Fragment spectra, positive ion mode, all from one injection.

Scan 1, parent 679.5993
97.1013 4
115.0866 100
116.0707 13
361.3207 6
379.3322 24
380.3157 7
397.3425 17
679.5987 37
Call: Likely formula C41H78N2O5 ([M+H]+, ion C41H79N2O5+). Class: Carboxylic acids and derivatives. tR 658 s.
Peak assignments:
  97.1013 C7H13+
  115.0866 C5H11N2O+
  116.0707 C5H10NO2+
  361.3207 C23H41N2O+
  379.3322 C23H43N2O2+
  380.3157 C23H42NO3+
  397.3425 C23H45N2O3+
  679.5987 C41H79N2O5+ (precursor)
Structure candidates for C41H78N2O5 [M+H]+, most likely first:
  CCCCCCCCC=CCCCCCCCC(=O)OC(CCCCCCCCCCCCCCC)CC(=O)NC(CCCN)C(=O)O (in silico), p=10%
  CCCCCCCCC=CCCCCCCCC(=O)OC(CCCCCCCCC)CCCCCCCC(=O)NC(CCCN)C(=O)O, p=10%
  other, p=80%

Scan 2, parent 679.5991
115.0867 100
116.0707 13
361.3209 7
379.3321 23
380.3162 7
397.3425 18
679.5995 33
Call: Likely formula C41H78N2O5 ([M+H]+, ion C41H79N2O5+). Class: Carboxylic acids and derivatives. tR 677 s.
Peak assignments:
  115.0867 C5H11N2O+
  116.0707 C5H10NO2+
  361.3209 C23H41N2O+
  379.3321 C23H43N2O2+
  380.3162 C23H42NO3+
  397.3425 C23H45N2O3+
  679.5995 C41H79N2O5+ (precursor)
Structure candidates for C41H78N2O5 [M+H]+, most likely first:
  CCCCCCCCC=CCCCCCCCC(=O)OC(CCCCCCCCCCCCCCC)CC(=O)NC(CCCN)C(=O)O (in silico), p=10%
  CCCCCCCCC=CCCCCCCCC(=O)OC(CCCCCCCCC)CCCCCCCC(=O)NC(CCCN)C(=O)O, p=10%
  other, p=80%

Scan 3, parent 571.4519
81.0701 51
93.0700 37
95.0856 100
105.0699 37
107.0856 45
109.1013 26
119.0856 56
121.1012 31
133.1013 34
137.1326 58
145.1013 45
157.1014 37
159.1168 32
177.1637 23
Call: Tentative composition C40H59O2+. Class: Prenol lipids. tR 725 s.
Peak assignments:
  81.0701 C6H9+
  93.0700 C7H9+
  95.0856 C7H11+
  105.0699 C8H9+
  107.0856 C8H11+
  109.1013 C8H13+
  119.0856 C9H11+
  121.1012 C9H13+
  133.1013 C10H13+
  137.1326 C10H17+
  145.1013 C11H13+
  157.1014 C12H13+
  159.1168 C12H15+
  177.1637 C13H21+

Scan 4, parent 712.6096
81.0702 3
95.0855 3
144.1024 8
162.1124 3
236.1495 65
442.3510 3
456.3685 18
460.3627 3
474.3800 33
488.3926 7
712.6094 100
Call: Fragments are those of a DGTS or DGTA betaine lipid. Mass fits DGTS 32:0, C42H81NO7, as [M+H]+. tR 669 s.
Peak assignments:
  81.0702 C6H9+
  95.0855 C7H11+
  144.1024 C7H14NO2+
  162.1124 C7H16NO3+
  236.1495 C10H22NO5+
  456.3685 C26H50NO5+
  460.3627 C25H50NO6+
  474.3800 C26H52NO6+
  712.6094 C42H82NO7+ (precursor)

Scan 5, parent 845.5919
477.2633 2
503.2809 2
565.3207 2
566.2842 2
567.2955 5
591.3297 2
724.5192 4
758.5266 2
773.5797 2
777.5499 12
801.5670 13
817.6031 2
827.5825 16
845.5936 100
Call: Unknown. tR 721 s.

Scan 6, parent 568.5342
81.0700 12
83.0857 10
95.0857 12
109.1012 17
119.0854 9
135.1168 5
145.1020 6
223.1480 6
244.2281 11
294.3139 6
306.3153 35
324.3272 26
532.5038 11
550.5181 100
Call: Lipid Cer 35:1;O3 (C35H69NO4, [M+H]+); chains and positions are not fixed. tR 715 s.
Peak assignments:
  81.0700 C6H9+
  83.0857 C6H11+
  95.0857 C7H11+
  109.1012 C8H13+
  119.0854 C9H11+
  135.1168 C10H15+
  145.1020 C11H13+
  244.2281 C14H30NO2+
  306.3153 C21H40N+
  324.3272 C21H42NO+
  550.5181 C35H68NO3+ (H2O lost)

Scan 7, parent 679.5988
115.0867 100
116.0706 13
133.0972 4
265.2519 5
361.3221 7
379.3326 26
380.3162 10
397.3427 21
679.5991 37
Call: Likely formula C41H78N2O5 ([M+H]+, ion C41H79N2O5+). Class: Carboxylic acids and derivatives. tR 706 s.
Peak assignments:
  115.0867 C5H11N2O+
  116.0706 C5H10NO2+
  133.0972 C5H13N2O2+
  265.2519 C18H33O+
  361.3221 C23H41N2O+
  379.3326 C23H43N2O2+
  380.3162 C23H42NO3+
  397.3427 C23H45N2O3+
  679.5991 C41H79N2O5+ (precursor)
Structure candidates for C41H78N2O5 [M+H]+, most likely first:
  CCCCCCCCC=CCCCCCCCC(=O)OC(CCCCCCCCCCCCCCC)CC(=O)NC(CCCN)C(=O)O (in silico), p=10%
  CCCCCCCCC=CCCCCCCCC(=O)OC(CCCCCCCCC)CCCCCCCC(=O)NC(CCCN)C(=O)O, p=10%
  other, p=80%

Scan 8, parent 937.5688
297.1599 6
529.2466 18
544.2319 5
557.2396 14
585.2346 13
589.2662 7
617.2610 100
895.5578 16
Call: No annotation. tR 693 s.

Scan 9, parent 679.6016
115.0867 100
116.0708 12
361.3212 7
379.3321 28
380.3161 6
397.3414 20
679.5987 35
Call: Likely formula C41H78N2O5 ([M+H]+, ion C41H79N2O5+). Class: Carboxylic acids and derivatives. tR 710 s.
Peak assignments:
  115.0867 C5H11N2O+
  116.0708 C5H10NO2+
  361.3212 C23H41N2O+
  379.3321 C23H43N2O2+
  380.3161 C23H42NO3+
  397.3414 C23H45N2O3+
  679.5987 C41H79N2O5+ (precursor)
Structure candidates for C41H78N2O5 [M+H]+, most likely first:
  CCCCCCCCC=CCCCCCCCC(=O)OC(CCCCCCCCCCCCCCC)CC(=O)NC(CCCN)C(=O)O (in silico), p=10%
  CCCCCCCCC=CCCCCCCCC(=O)OC(CCCCCCCCC)CCCCCCCC(=O)NC(CCCN)C(=O)O, p=10%
  other, p=80%

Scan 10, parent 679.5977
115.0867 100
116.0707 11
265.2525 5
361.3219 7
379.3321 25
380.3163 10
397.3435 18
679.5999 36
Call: Likely formula C41H78N2O5 ([M+H]+, ion C41H79N2O5+). Class: Carboxylic acids and derivatives. tR 689 s.
Peak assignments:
  115.0867 C5H11N2O+
  116.0707 C5H10NO2+
  265.2525 C18H33O+
  361.3219 C23H41N2O+
  379.3321 C23H43N2O2+
  380.3163 C23H42NO3+
  397.3435 C23H45N2O3+
  679.5999 C41H79N2O5+ (precursor)
Structure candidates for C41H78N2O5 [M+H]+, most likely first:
  CCCCCCCCC=CCCCCCCCC(=O)OC(CCCCCCCCCCCCCCC)CC(=O)NC(CCCN)C(=O)O (in silico), p=10%
  CCCCCCCCC=CCCCCCCCC(=O)OC(CCCCCCCCC)CCCCCCCC(=O)NC(CCCN)C(=O)O, p=10%
  other, p=80%

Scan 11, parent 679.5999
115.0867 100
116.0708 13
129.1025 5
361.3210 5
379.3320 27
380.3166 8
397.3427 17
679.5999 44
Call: Likely formula C41H78N2O5 ([M+H]+, ion C41H79N2O5+). Class: Carboxylic acids and derivatives. tR 664 s.
Peak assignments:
  115.0867 C5H11N2O+
  116.0708 C5H10NO2+
  129.1025 C6H13N2O+
  361.3210 C23H41N2O+
  379.3320 C23H43N2O2+
  380.3166 C23H42NO3+
  397.3427 C23H45N2O3+
  679.5999 C41H79N2O5+ (precursor)
Structure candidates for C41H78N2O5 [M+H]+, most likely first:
  CCCCCCCCC=CCCCCCCCC(=O)OC(CCCCCCCCCCCCCCC)CC(=O)NC(CCCN)C(=O)O (in silico), p=10%
  CCCCCCCCC=CCCCCCCCC(=O)OC(CCCCCCCCC)CCCCCCCC(=O)NC(CCCN)C(=O)O, p=10%
  other, p=80%

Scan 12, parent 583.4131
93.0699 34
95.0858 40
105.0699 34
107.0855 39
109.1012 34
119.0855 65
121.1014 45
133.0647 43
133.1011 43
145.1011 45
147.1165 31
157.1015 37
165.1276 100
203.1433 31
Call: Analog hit: Astaxanthin | CC(C=CC=C(C)C=CC1C(C)C(=O)C(=O)CC1(C)C)=CC=CC=C(C)C=CC=C(C)C=CC1C(C)C(=O)C(=O)CC1(C)C | [M+H]+ | delta -13.9793 | +H2 -O. Formula C40H54O3, [M+H]+. The link is tentative. tR 655 s.
Peak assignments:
  93.0699 C7H9+
  95.0858 C7H11+
  105.0699 C8H9+
  107.0855 C8H11+
  109.1012 C8H13+
  119.0855 C9H11+
  121.1014 C9H13+
  133.0647 C9H9O+
  133.1011 C10H13+
  145.1011 C11H13+
  147.1165 C11H15+
  157.1015 C12H13+

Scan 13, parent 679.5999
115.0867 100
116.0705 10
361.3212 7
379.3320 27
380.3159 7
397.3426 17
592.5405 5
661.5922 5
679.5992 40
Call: Likely formula C41H78N2O5 ([M+H]+, ion C41H79N2O5+). Class: Carboxylic acids and derivatives. tR 720 s.
Peak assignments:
  115.0867 C5H11N2O+
  116.0705 C5H10NO2+
  361.3212 C23H41N2O+
  379.3320 C23H43N2O2+
  380.3159 C23H42NO3+
  397.3426 C23H45N2O3+
  679.5992 C41H79N2O5+ (precursor)
Structure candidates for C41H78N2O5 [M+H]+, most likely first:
  CCCCCCCCC=CCCCCCCCC(=O)OC(CCCCCCCCCCCCCCC)CC(=O)NC(CCCN)C(=O)O (in silico), p=10%
  CCCCCCCCC=CCCCCCCCC(=O)OC(CCCCCCCCC)CCCCCCCC(=O)NC(CCCN)C(=O)O, p=10%
  other, p=80%

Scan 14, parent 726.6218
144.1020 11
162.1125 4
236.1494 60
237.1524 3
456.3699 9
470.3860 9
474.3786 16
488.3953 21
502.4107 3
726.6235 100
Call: Lipid: DGTS 33:0 (C43H83NO7, [M+H]+). Only the total of carbons and double bonds is known. tR 687 s.
Peak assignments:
  144.1020 C7H14NO2+
  162.1125 C7H16NO3+
  236.1494 C10H22NO5+
  456.3699 C26H50NO5+
  470.3860 C27H52NO5+
  474.3786 C26H52NO6+
  488.3953 C27H54NO6+
  502.4107 C28H56NO6+
  726.6235 C43H84NO7+ (precursor)

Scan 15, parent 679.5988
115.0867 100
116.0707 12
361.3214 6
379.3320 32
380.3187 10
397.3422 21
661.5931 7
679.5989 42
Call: Likely formula C41H78N2O5 ([M+H]+, ion C41H79N2O5+). Class: Carboxylic acids and derivatives. tR 714 s.
Peak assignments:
  115.0867 C5H11N2O+
  116.0707 C5H10NO2+
  361.3214 C23H41N2O+
  379.3320 C23H43N2O2+
  397.3422 C23H45N2O3+
  679.5989 C41H79N2O5+ (precursor)
Structure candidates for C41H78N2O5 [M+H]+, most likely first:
  CCCCCCCCC=CCCCCCCCC(=O)OC(CCCCCCCCCCCCCCC)CC(=O)NC(CCCN)C(=O)O (in silico), p=10%
  CCCCCCCCC=CCCCCCCCC(=O)OC(CCCCCCCCC)CCCCCCCC(=O)NC(CCCN)C(=O)O, p=10%
  other, p=80%

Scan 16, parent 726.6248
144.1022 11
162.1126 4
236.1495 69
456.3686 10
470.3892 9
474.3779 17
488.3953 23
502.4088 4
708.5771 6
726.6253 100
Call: [M+H]+ of DGTS 33:0, C43H83NO7 (rule-based lipid annotation). tR 729 s.
Peak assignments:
  144.1022 C7H14NO2+
  162.1126 C7H16NO3+
  236.1495 C10H22NO5+
  456.3686 C26H50NO5+
  474.3779 C26H52NO6+
  488.3953 C27H54NO6+
  502.4088 C28H56NO6+
  726.6253 C43H84NO7+ (precursor)

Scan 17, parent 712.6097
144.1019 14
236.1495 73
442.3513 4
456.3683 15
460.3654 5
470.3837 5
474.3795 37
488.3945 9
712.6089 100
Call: Lipid: DGTS 32:0 (C42H81NO7, [M+H]+). Only the total of carbons and double bonds is known. tR 681 s.
Peak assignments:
  144.1019 C7H14NO2+
  236.1495 C10H22NO5+
  442.3513 C25H48NO5+
  456.3683 C26H50NO5+
  460.3654 C25H50NO6+
  470.3837 C27H52NO5+
  474.3795 C26H52NO6+
  488.3945 C27H54NO6+
  712.6089 C42H82NO7+ (precursor)

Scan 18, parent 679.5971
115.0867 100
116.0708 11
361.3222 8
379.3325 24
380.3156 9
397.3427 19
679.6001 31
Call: Likely formula C41H78N2O5 ([M+H]+, ion C41H79N2O5+). Class: Carboxylic acids and derivatives. tR 696 s.
Peak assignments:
  115.0867 C5H11N2O+
  116.0708 C5H10NO2+
  361.3222 C23H41N2O+
  379.3325 C23H43N2O2+
  380.3156 C23H42NO3+
  397.3427 C23H45N2O3+
  679.6001 C41H79N2O5+ (precursor)
Structure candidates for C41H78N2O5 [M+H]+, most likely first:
  CCCCCCCCC=CCCCCCCCC(=O)OC(CCCCCCCCCCCCCCC)CC(=O)NC(CCCN)C(=O)O (in silico), p=10%
  CCCCCCCCC=CCCCCCCCC(=O)OC(CCCCCCCCC)CCCCCCCC(=O)NC(CCCN)C(=O)O, p=10%
  other, p=80%

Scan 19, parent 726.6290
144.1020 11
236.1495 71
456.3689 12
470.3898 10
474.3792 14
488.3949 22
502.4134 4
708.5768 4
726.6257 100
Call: Lipid: DGTS 33:0 (C43H83NO7, [M+H]+). tR 728 s.
Peak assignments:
  144.1020 C7H14NO2+
  236.1495 C10H22NO5+
  456.3689 C26H50NO5+
  474.3792 C26H52NO6+
  488.3949 C27H54NO6+
  726.6257 C43H84NO7+ (precursor)

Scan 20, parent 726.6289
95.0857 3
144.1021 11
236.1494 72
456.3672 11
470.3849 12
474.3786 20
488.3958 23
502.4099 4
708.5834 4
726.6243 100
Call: Fragments are those of a DGTS or DGTA betaine lipid. Mass fits DGTS 33:0, C43H83NO7, as [M+H]+. tR 722 s.
Peak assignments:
  95.0857 C7H11+
  144.1021 C7H14NO2+
  236.1494 C10H22NO5+
  456.3672 C26H50NO5+
  470.3849 C27H52NO5+
  474.3786 C26H52NO6+
  488.3958 C27H54NO6+
  502.4099 C28H56NO6+
  726.6243 C43H84NO7+ (precursor)

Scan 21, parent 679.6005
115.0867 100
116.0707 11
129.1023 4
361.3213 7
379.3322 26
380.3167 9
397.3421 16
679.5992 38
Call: Likely formula C41H78N2O5 ([M+H]+, ion C41H79N2O5+). Class: Carboxylic acids and derivatives. tR 683 s.
Peak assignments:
  115.0867 C5H11N2O+
  116.0707 C5H10NO2+
  129.1023 C6H13N2O+
  361.3213 C23H41N2O+
  379.3322 C23H43N2O2+
  380.3167 C23H42NO3+
  397.3421 C23H45N2O3+
  679.5992 C41H79N2O5+ (precursor)
Structure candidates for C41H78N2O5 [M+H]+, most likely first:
  CCCCCCCCC=CCCCCCCCC(=O)OC(CCCCCCCCCCCCCCC)CC(=O)NC(CCCN)C(=O)O (in silico), p=10%
  CCCCCCCCC=CCCCCCCCC(=O)OC(CCCCCCCCC)CCCCCCCC(=O)NC(CCCN)C(=O)O, p=10%
  other, p=80%

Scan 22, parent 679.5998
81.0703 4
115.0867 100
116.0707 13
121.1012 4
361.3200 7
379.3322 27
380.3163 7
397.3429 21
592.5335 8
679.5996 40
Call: Likely formula C41H78N2O5 ([M+H]+, ion C41H79N2O5+). Class: Carboxylic acids and derivatives. tR 735 s.
Peak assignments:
  81.0703 C6H9+
  115.0867 C5H11N2O+
  116.0707 C5H10NO2+
  121.1012 C9H13+
  361.3200 C23H41N2O+
  379.3322 C23H43N2O2+
  380.3163 C23H42NO3+
  397.3429 C23H45N2O3+
  679.5996 C41H79N2O5+ (precursor)
Structure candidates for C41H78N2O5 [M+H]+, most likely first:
  CCCCCCCCC=CCCCCCCCC(=O)OC(CCCCCCCCCCCCCCC)CC(=O)NC(CCCN)C(=O)O (in silico), p=10%
  CCCCCCCCC=CCCCCCCCC(=O)OC(CCCCCCCCC)CCCCCCCC(=O)NC(CCCN)C(=O)O, p=10%
  other, p=80%

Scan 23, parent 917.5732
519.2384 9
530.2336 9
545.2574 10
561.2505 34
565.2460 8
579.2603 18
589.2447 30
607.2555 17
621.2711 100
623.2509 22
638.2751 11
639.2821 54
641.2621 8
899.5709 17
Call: Not annotated. tR 698 s.

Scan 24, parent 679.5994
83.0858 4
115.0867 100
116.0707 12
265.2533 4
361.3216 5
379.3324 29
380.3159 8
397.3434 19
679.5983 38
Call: Likely formula C41H78N2O5 ([M+H]+, ion C41H79N2O5+). Class: Carboxylic acids and derivatives. tR 695 s.
Peak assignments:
  83.0858 C6H11+
  115.0867 C5H11N2O+
  116.0707 C5H10NO2+
  265.2533 C18H33O+
  361.3216 C23H41N2O+
  379.3324 C23H43N2O2+
  380.3159 C23H42NO3+
  397.3434 C23H45N2O3+
  679.5983 C41H79N2O5+ (precursor)
Structure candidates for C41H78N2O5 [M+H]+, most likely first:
  CCCCCCCCC=CCCCCCCCC(=O)OC(CCCCCCCCCCCCCCC)CC(=O)NC(CCCN)C(=O)O (in silico), p=10%
  CCCCCCCCC=CCCCCCCCC(=O)OC(CCCCCCCCC)CCCCCCCC(=O)NC(CCCN)C(=O)O, p=10%
  other, p=80%

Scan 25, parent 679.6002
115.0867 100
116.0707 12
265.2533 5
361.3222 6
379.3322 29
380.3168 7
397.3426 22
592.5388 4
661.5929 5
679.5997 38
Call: Likely formula C41H78N2O5 ([M+H]+, ion C41H79N2O5+). Class: Carboxylic acids and derivatives. tR 727 s.
Peak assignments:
  115.0867 C5H11N2O+
  116.0707 C5H10NO2+
  265.2533 C18H33O+
  361.3222 C23H41N2O+
  379.3322 C23H43N2O2+
  380.3168 C23H42NO3+
  397.3426 C23H45N2O3+
  679.5997 C41H79N2O5+ (precursor)
Structure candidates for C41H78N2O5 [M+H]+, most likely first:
  CCCCCCCCC=CCCCCCCCC(=O)OC(CCCCCCCCCCCCCCC)CC(=O)NC(CCCN)C(=O)O (in silico), p=10%
  CCCCCCCCC=CCCCCCCCC(=O)OC(CCCCCCCCC)CCCCCCCC(=O)NC(CCCN)C(=O)O, p=10%
  other, p=80%

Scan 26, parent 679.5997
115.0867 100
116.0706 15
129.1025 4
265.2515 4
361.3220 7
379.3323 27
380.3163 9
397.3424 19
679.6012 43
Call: Likely formula C41H78N2O5 ([M+H]+, ion C41H79N2O5+). Class: Carboxylic acids and derivatives. tR 670 s.
Peak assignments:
  115.0867 C5H11N2O+
  116.0706 C5H10NO2+
  129.1025 C6H13N2O+
  361.3220 C23H41N2O+
  379.3323 C23H43N2O2+
  380.3163 C23H42NO3+
  397.3424 C23H45N2O3+
  679.6012 C41H79N2O5+ (precursor)
Structure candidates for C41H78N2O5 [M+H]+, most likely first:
  CCCCCCCCC=CCCCCCCCC(=O)OC(CCCCCCCCCCCCCCC)CC(=O)NC(CCCN)C(=O)O (in silico), p=10%
  CCCCCCCCC=CCCCCCCCC(=O)OC(CCCCCCCCC)CCCCCCCC(=O)NC(CCCN)C(=O)O, p=10%
  other, p=80%

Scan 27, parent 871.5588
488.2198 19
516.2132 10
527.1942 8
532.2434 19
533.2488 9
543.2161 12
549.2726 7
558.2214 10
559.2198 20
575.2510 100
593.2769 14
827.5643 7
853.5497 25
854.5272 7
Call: No confident match or formula. tR 677 s.

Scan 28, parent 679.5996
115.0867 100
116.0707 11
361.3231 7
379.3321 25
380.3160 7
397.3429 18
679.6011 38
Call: Likely formula C41H78N2O5 ([M+H]+, ion C41H79N2O5+). Class: Carboxylic acids and derivatives. tR 700 s.
Peak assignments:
  115.0867 C5H11N2O+
  116.0707 C5H10NO2+
  361.3231 C23H41N2O+
  379.3321 C23H43N2O2+
  380.3160 C23H42NO3+
  397.3429 C23H45N2O3+
  679.6011 C41H79N2O5+ (precursor)
Structure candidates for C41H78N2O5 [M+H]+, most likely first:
  CCCCCCCCC=CCCCCCCCC(=O)OC(CCCCCCCCCCCCCCC)CC(=O)NC(CCCN)C(=O)O (in silico), p=10%
  CCCCCCCCC=CCCCCCCCC(=O)OC(CCCCCCCCC)CCCCCCCC(=O)NC(CCCN)C(=O)O, p=10%
  other, p=80%

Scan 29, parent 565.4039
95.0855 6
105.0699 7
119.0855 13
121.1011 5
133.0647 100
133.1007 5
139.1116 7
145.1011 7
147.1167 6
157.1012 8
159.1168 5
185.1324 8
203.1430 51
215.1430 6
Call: Putatively Canthaxanthin (Euglenanone) (C40H52O2, [M+H]+): CC(C=CC=C(C)C=CC1=C(C)C(=O)CCC1(C)C)=CC=CC=C(C)C=CC=C(C)C=CC1=C(C)C(=O)CCC1(C)C. Belongs to Lipids and lipid-like molecules > Prenol lipids. tR 660 s.
Peak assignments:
  95.0855 C7H11+
  105.0699 C8H9+
  119.0855 C9H11+
  121.1011 C9H13+
  133.0647 C9H9O+
  133.1007 C10H13+
  139.1116 C9H15O+ (piece *C1=C(C)C(=O)CCC1(C)C)
  145.1011 C11H13+
  147.1167 C11H15+
  157.1012 C12H13+
  159.1168 C12H15+
  185.1324 C14H17+
  203.1430 C14H19O+ (piece *C=C(C)C=CC1=C(C)C(=O)CCC1(C)C)
  215.1430 C15H19O+

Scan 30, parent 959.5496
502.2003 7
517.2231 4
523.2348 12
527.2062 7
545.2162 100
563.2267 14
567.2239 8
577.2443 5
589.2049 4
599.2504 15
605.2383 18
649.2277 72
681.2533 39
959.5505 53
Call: Unassigned. tR 691 s.

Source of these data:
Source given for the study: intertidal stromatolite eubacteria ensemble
Instrument: Q Exactive
Preparation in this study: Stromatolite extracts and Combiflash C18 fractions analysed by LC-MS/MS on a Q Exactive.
Sample: setting: intertidal pool; flag: 10; material: stromatolite
Study: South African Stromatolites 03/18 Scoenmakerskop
